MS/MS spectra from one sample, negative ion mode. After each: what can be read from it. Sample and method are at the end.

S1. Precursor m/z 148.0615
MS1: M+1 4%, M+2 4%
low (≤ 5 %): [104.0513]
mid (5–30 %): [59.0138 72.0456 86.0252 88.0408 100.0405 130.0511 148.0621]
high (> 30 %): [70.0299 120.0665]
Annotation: Fragment formulas: 120.0665 C4H10NO3-, 72.0456 C3H6NO-, 70.0299 C3H4NO-. The ion is C5H10NO4-. RT = 1145 s Energy setting: 40.

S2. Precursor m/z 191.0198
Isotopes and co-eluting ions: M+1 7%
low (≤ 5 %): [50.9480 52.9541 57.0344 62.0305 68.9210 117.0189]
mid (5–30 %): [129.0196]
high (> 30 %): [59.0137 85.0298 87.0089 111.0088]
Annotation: Putatively Citric acid (C6H8O7, [M-H]-): C(=O)(O)C(O)(CC(=O)O)CC(=O)O. Compound class: Organic acids and derivatives / Carboxylic acids and derivatives. RT = 1141 s Energy setting: 40.

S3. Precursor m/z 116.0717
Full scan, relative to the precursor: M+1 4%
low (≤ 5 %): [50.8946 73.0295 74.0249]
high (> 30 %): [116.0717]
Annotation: The ion is C5H10NO2-. RT = 1148 s Energy setting: 40.

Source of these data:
Organism: Mus musculus
MS platform: Thermo Q Exactive Orbitrap
Extract: 80% methanol
Material: T cells
Run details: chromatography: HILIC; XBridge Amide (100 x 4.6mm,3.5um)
